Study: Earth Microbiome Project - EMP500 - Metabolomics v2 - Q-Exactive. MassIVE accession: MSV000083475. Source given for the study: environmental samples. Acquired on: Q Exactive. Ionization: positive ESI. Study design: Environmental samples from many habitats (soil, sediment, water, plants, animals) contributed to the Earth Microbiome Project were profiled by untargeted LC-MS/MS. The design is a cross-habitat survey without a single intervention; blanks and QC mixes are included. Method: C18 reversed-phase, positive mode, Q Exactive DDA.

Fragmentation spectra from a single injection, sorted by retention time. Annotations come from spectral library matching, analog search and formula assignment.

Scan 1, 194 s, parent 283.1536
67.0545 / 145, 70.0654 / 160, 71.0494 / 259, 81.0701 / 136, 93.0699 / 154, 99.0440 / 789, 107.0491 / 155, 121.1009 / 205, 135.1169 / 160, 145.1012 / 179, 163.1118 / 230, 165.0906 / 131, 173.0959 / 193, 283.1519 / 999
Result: No annotation.

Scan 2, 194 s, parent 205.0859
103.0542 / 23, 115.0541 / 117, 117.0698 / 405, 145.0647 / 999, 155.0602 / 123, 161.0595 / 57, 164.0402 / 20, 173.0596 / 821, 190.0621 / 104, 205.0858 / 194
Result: Ion formula C12H13O3+; adduct and structure open. Class: Naphthalenes.
Fragment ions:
- 115.0541 C9H7+
- 117.0698 C9H9+
- 145.0647 C10H9O+
- 161.0595 C10H9O2+
- 173.0596 C11H9O2+
- 190.0621 C11H10O3+•
- 205.0858 C12H13O3+ precursor

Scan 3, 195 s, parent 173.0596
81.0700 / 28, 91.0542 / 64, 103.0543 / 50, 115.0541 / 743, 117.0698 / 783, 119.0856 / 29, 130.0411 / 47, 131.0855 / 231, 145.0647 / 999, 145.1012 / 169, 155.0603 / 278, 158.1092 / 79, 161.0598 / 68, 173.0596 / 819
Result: Ion formula C11H9O2+; adduct and structure open.
Fragment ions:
- 91.0542 C7H7+
- 103.0543 C8H7+
- 115.0541 C9H7+
- 117.0698 C9H9+
- 145.0647 C10H9O+
- 173.0596 C11H9O2+ precursor

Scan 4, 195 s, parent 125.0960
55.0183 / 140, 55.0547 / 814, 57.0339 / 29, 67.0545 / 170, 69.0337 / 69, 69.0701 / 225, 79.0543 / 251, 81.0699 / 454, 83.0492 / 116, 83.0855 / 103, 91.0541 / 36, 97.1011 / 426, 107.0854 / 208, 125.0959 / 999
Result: Ion formula C8H13O+; adduct and structure open.
Fragment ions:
- 55.0183 C3H3O+
- 55.0547 C4H7+
- 67.0545 C5H7+
- 69.0337 C4H5O+
- 69.0701 C5H9+
- 79.0543 C6H7+
- 81.0699 C6H9+
- 83.0492 C5H7O+
- 83.0855 C6H11+
- 91.0541 C7H7+
- 97.1011 C7H13+
- 107.0854 C8H11+
- 125.0959 C8H13O+ precursor

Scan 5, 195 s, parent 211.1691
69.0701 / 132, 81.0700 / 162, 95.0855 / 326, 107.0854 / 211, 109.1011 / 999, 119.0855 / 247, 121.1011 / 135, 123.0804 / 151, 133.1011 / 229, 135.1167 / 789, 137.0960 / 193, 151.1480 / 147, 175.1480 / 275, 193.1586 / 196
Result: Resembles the [M+H-H2O]+ spectrum of 12-Hydroxy lauric acid (O=C(O)CCCCCCCCCCCO, m/z 199.1693); the precursor differs by +C. That gives C13H23O2+. Treat the relationship as a lead only.
Fragment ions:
- 69.0701 C5H9+
- 81.0700 C6H9+
- 95.0855 C7H11+
- 107.0854 C8H11+
- 109.1011 C8H13+
- 123.0804 C8H11O+
- 133.1011 C10H13+
- 135.1167 C10H15+
- 137.0960 C9H13O+
- 151.1480 C11H19+
- 175.1480 C13H19+
- 193.1586 C13H21O+

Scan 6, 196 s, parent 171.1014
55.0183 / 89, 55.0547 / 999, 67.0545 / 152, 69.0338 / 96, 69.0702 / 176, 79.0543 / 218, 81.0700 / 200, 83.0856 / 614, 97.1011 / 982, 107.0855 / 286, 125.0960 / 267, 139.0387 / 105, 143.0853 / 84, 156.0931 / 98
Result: Ion formula C9H15O3+; adduct and structure open. Class: Lactones.
Fragment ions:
- 55.0183 C3H3O+
- 55.0547 C4H7+
- 67.0545 C5H7+
- 69.0338 C4H5O+
- 69.0702 C5H9+
- 79.0543 C6H7+
- 81.0700 C6H9+
- 83.0856 C6H11+
- 97.1011 C7H13+
- 107.0855 C8H11+
- 125.0960 C8H13O+

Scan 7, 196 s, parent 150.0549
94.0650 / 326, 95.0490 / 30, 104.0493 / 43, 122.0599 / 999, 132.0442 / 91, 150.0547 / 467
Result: Ion formula C8H8NO2+; adduct and structure open.
Fragment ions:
- 94.0650 C6H8N+
- 104.0493 C7H6N+
- 122.0599 C7H8NO+
- 132.0442 C8H6NO+
- 150.0547 C8H8NO2+ precursor

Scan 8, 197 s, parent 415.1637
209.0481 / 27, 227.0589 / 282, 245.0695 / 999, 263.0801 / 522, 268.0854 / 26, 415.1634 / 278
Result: No confident match or formula.

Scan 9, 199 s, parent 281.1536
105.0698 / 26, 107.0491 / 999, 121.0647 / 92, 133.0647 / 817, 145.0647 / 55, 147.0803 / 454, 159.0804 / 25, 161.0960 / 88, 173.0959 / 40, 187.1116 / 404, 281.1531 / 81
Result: Ion formula C19H21O2+; adduct and structure open.
Fragment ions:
- 107.0491 C7H7O+
- 121.0647 C8H9O+
- 133.0647 C9H9O+
- 145.0647 C10H9O+
- 147.0803 C10H11O+
- 161.0960 C11H13O+
- 173.0959 C12H13O+
- 187.1116 C13H15O+
- 281.1531 C19H21O2+ precursor

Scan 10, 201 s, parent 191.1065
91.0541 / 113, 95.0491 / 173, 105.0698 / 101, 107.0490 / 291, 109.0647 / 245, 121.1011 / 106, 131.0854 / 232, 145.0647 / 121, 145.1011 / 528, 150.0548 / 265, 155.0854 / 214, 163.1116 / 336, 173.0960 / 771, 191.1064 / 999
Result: Ion formula C12H15O2+; adduct and structure open.
Chance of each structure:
- CCC=Cc1oc(O)c2c1CCC=C2 as [M+H]+ (9%)
- O=C1CC2CCC(=O)C2CC=CCCO1 as [M+H-H2O]+ (5%)
- O=C(O)CCCCCCC1=CC=CC1=O as [M+H-H2O]+ (in silico) (4%)
- something else (82%)
Fragment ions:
- 91.0541 C7H7+
- 95.0491 C6H7O+
- 105.0698 C8H9+
- 107.0490 C7H7O+
- 109.0647 C7H9O+
- 131.0854 C10H11+
- 145.0647 C10H9O+
- 145.1011 C11H13+
- 155.0854 C12H11+
- 163.1116 C11H15O+
- 173.0960 C12H13O+
- 191.1064 C12H15O2+ precursor

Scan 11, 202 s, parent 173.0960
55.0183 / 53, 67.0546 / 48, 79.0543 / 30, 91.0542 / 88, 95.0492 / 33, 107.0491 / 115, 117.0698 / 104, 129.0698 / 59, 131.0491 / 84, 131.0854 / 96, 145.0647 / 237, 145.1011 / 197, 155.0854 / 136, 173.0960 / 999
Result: Ion formula C12H13O+; adduct and structure open. Possibly an in-source product of 10.
Fragment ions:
- 55.0183 C3H3O+
- 67.0546 C5H7+
- 79.0543 C6H7+
- 91.0542 C7H7+
- 95.0492 C6H7O+
- 107.0491 C7H7O+
- 117.0698 C9H9+
- 129.0698 C10H9+
- 131.0491 C9H7O+
- 131.0854 C10H11+
- 145.0647 C10H9O+
- 145.1011 C11H13+
- 155.0854 C12H11+
- 173.0960 C12H13O+ precursor

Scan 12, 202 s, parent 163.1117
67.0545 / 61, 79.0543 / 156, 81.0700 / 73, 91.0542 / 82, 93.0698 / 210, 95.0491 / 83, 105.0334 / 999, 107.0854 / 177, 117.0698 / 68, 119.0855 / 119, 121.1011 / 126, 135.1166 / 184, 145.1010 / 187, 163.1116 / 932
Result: Ion formula C11H15O+; adduct and structure open.
Fragment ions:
- 67.0545 C5H7+
- 79.0543 C6H7+
- 81.0700 C6H9+
- 91.0542 C7H7+
- 93.0698 C7H9+
- 95.0491 C6H7O+
- 105.0334 C7H5O+
- 107.0854 C8H11+
- 117.0698 C9H9+
- 119.0855 C9H11+
- 135.1166 C10H15+
- 145.1010 C11H13+
- 163.1116 C11H15O+ precursor

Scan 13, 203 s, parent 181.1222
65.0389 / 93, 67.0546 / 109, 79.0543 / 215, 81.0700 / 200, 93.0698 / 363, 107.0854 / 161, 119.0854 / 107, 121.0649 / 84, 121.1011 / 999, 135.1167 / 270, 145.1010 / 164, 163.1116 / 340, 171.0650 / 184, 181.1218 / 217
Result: Ion formula C11H17O2+; adduct and structure open.
Fragment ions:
- 65.0389 C5H5+
- 67.0546 C5H7+
- 79.0543 C6H7+
- 81.0700 C6H9+
- 93.0698 C7H9+
- 107.0854 C8H11+
- 119.0854 C9H11+
- 121.0649 C8H9O+
- 135.1167 C10H15+
- 145.1010 C11H13+
- 163.1116 C11H15O+
- 181.1218 C11H17O2+ precursor

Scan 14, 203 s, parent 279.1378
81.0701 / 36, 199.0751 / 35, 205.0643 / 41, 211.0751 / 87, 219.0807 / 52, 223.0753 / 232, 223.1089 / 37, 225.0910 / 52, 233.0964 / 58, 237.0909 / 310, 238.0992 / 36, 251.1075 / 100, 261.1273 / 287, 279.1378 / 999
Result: Ion formula C19H19O2+; adduct and structure open.
Fragment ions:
- 81.0701 C6H9+
- 199.0751 C13H11O2+
- 205.0643 C15H9O+
- 211.0751 C14H11O2+
- 219.0807 C16H11O+
- 223.0753 C15H11O2+
- 225.0910 C15H13O2+
- 233.0964 C17H13O+
- 237.0909 C16H13O2+
- 238.0992 C16H14O2+•
- 251.1075 C17H15O2+
- 261.1273 C19H17O+
- 279.1378 C19H19O2+ precursor

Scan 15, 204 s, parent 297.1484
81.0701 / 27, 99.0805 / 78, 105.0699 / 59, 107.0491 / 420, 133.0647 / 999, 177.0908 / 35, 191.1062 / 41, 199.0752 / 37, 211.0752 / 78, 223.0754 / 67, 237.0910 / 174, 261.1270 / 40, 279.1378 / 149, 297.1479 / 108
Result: Ion formula C19H21O3+; adduct and structure open.
Fragment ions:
- 99.0805 C6H11O+
- 105.0699 C8H9+
- 107.0491 C7H7O+
- 133.0647 C9H9O+
- 191.1062 C12H15O2+
- 211.0752 C14H11O2+
- 223.0754 C15H11O2+
- 237.0910 C16H13O2+
- 261.1270 C19H17O+
- 279.1378 C19H19O2+
- 297.1479 C19H21O3+ precursor

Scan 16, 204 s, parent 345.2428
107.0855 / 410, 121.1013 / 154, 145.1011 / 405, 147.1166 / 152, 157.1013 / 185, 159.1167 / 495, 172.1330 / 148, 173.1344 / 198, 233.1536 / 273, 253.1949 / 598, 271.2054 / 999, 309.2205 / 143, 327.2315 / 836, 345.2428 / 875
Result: Ion formula C22H33O3+; adduct and structure open.
Chance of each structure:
- Dinorhyocholic acid, CC(C(=O)O)C1CCC2C3C(O)C(O)C4CC(O)CCC4(C)C3CCC12C as [M+H-2H2O]+ (17%)
- CC1C(=O)OC2CC3C4CCC5CC6OC6CC5(C)C4CCC3(C)C21 as [M+H]+ (9%)
- CC1C(=O)OC2CC3C4CCC5CC(O)C(O)CC5(C)C4CCC3(C)C21 as [M+H-H2O]+ (7%)
- CC(C(=O)O)C1CCC2C3CC(=O)C45CC4CCC5(C)C3CCC12C as [M+H]+ (4%)
- CC1C(=O)OC2CC3C4CCC5CC(=O)CCC5(C)C4CCC3(C)C21 as [M+H]+ (4%)
- something else (59%)
Fragment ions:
- 107.0855 C8H11+
- 145.1011 C11H13+
- 147.1166 C11H15+
- 157.1013 C12H13+
- 159.1167 C12H15+
- 233.1536 C15H21O2+
- 253.1949 C19H25+
- 271.2054 C19H27O+
- 309.2205 C22H29O+
- 327.2315 C22H31O2+
- 345.2428 C22H33O3+ precursor

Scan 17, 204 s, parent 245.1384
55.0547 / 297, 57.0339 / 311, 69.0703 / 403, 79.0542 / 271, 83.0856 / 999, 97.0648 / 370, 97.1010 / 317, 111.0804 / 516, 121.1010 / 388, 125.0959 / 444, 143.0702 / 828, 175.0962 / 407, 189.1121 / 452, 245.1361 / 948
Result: No confident match or formula.

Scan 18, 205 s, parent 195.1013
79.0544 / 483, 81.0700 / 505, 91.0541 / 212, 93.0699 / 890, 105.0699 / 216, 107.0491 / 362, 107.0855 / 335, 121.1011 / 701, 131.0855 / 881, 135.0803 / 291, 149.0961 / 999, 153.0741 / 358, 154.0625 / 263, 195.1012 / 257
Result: Ion formula C11H15O3+; adduct and structure open.
Fragment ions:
- 79.0544 C6H7+
- 81.0700 C6H9+
- 91.0541 C7H7+
- 93.0699 C7H9+
- 105.0699 C8H9+
- 107.0491 C7H7O+
- 107.0855 C8H11+
- 131.0855 C10H11+
- 135.0803 C9H11O+
- 149.0961 C10H13O+
- 154.0625 C8H10O3+•
- 195.1012 C11H15O3+ precursor

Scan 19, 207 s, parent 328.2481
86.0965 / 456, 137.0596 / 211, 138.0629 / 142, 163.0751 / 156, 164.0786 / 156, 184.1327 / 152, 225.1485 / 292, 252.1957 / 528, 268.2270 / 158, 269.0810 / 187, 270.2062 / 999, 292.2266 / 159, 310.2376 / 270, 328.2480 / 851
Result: Ion formula C18H34NO4+; adduct and structure open.
Fragment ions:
- 86.0965 C5H12N+
- 137.0596 C8H9O2+
- 163.0751 C10H11O2+
- 184.1327 C10H18NO2+
- 225.1485 C13H21O3+
- 252.1957 C15H26NO2+
- 268.2270 C16H30NO2+
- 270.2062 C15H28NO3+
- 292.2266 C18H30NO2+
- 310.2376 C18H32NO3+
- 328.2480 C18H34NO4+ precursor

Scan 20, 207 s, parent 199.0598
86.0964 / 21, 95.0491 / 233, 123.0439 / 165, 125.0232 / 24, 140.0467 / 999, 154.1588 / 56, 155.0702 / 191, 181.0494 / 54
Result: Level 2: Syringic acid | C9H10O5 | [M+H]+ | COc1cc(C(=O)O)cc(OC)c1O. Belongs to Benzene and substituted derivatives.
Fragment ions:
- 95.0491 C6H7O+
- 123.0439 C7H7O2+
- 125.0232 C6H5O3+
- 140.0467 C7H8O3+•
- 155.0702 C8H11O3+
- 181.0494 C9H9O4+

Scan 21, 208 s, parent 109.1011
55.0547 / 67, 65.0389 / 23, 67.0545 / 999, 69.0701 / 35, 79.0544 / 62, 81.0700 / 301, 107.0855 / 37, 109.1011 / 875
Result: Ion formula C8H13+; adduct and structure open. May be an in-source fragment.
Fragment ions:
- 55.0547 C4H7+
- 67.0545 C5H7+
- 79.0544 C6H7+
- 81.0700 C6H9+
- 109.1011 C8H13+ precursor

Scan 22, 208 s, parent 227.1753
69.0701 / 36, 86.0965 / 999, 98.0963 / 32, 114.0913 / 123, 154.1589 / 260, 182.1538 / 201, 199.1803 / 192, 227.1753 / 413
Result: Ion formula C12H23N2O2+; adduct and structure open. Class: Carboxylic acids and derivatives.
Fragment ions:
- 86.0965 C5H12N+
- 114.0913 C6H12NO+
- 154.1589 C10H20N+
- 182.1538 C11H20NO+
- 199.1803 C11H23N2O+
- 227.1753 C12H23N2O2+ precursor

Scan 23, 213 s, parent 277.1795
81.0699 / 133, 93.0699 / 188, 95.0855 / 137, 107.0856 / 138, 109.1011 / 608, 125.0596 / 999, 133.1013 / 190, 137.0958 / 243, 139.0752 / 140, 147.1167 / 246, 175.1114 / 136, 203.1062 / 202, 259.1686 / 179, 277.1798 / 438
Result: Ion formula C17H25O3+; adduct and structure open.
Fragment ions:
- 81.0699 C6H9+
- 93.0699 C7H9+
- 95.0855 C7H11+
- 107.0856 C8H11+
- 109.1011 C8H13+
- 125.0596 C7H9O2+
- 133.1013 C10H13+
- 137.0958 C9H13O+
- 139.0752 C8H11O2+
- 147.1167 C11H15+
- 175.1114 C12H15O+
- 203.1062 C13H15O2+
- 259.1686 C17H23O2+
- 277.1798 C17H25O3+ precursor

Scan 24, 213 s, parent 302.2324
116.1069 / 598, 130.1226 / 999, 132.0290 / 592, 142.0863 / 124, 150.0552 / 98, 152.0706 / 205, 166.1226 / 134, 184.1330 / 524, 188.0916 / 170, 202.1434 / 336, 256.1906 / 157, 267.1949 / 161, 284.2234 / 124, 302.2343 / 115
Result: Ion formula C16H32NO4+; adduct and structure open.
Fragment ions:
- 116.1069 C6H14NO+
- 130.1226 C7H16NO+
- 132.0290 C4H6NO4+
- 142.0863 C7H12NO2+
- 152.0706 C8H10NO2+
- 166.1226 C10H16NO+
- 184.1330 C10H18NO2+
- 188.0916 C8H14NO4+
- 202.1434 C10H20NO3+
- 256.1906 C14H26NO3+
- 267.1949 C16H27O3+
- 302.2343 C16H32NO4+ precursor

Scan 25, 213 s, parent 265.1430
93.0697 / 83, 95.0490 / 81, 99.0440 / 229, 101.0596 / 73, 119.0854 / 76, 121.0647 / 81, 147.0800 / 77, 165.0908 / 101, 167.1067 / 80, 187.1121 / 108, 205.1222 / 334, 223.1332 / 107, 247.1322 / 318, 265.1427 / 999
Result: Ion formula C15H21O4+; adduct and structure open.
Fragment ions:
- 93.0697 C7H9+
- 95.0490 C6H7O+
- 99.0440 C5H7O2+
- 101.0596 C5H9O2+
- 119.0854 C9H11+
- 121.0647 C8H9O+
- 147.0800 C10H11O+
- 165.0908 C10H13O2+
- 167.1067 C10H15O2+
- 187.1121 C13H15O+
- 205.1222 C13H17O2+
- 223.1332 C13H19O3+
- 247.1322 C15H19O3+
- 265.1427 C15H21O4+ precursor

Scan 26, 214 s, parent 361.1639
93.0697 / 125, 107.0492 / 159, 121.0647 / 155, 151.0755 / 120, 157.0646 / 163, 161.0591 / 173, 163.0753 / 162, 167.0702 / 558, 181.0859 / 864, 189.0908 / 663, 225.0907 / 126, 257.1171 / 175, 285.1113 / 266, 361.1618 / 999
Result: Unknown.

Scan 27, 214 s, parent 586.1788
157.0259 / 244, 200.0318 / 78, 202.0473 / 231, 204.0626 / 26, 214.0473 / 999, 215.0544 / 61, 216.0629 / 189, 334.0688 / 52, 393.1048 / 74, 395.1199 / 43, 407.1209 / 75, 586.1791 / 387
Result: Unassigned.

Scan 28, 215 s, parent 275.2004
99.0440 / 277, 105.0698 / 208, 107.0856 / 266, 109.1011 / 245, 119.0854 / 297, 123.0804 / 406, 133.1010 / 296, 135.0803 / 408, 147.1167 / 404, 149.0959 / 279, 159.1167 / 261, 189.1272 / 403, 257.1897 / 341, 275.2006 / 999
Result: Ion formula C18H27O2+; adduct and structure open.
Fragment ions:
- 99.0440 C5H7O2+
- 105.0698 C8H9+
- 107.0856 C8H11+
- 109.1011 C8H13+
- 119.0854 C9H11+
- 123.0804 C8H11O+
- 133.1010 C10H13+
- 135.0803 C9H11O+
- 147.1167 C11H15+
- 149.0959 C10H13O+
- 159.1167 C12H15+
- 189.1272 C13H17O+
- 257.1897 C18H25O+
- 275.2006 C18H27O2+ precursor

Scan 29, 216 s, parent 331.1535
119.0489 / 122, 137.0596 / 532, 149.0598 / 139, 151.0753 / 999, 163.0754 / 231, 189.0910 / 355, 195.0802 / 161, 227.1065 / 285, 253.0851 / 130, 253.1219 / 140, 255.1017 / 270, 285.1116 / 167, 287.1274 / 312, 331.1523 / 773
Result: Ion formula C19H23O5+; adduct and structure open.
Fragment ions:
- 119.0489 C8H7O+
- 137.0596 C8H9O2+
- 149.0598 C9H9O2+
- 151.0753 C9H11O2+
- 163.0754 C10H11O2+
- 189.0910 C12H13O2+
- 195.0802 C14H11O+
- 227.1065 C15H15O2+
- 253.0851 C16H13O3+
- 253.1219 C17H17O2+
- 255.1017 C16H15O3+
- 285.1116 C17H17O4+
- 287.1274 C17H19O4+
- 331.1523 C19H23O5+ precursor

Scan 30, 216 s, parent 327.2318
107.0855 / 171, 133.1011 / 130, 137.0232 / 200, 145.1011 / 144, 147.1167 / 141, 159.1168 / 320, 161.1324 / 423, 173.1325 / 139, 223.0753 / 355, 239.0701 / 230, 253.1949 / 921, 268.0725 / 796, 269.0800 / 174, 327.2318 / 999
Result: Ion formula C22H31O2+; adduct and structure open.
Fragment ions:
- 107.0855 C8H11+
- 133.1011 C10H13+
- 145.1011 C11H13+
- 147.1167 C11H15+
- 159.1168 C12H15+
- 161.1324 C12H17+
- 173.1325 C13H17+
- 253.1949 C19H25+
- 327.2318 C22H31O2+ precursor
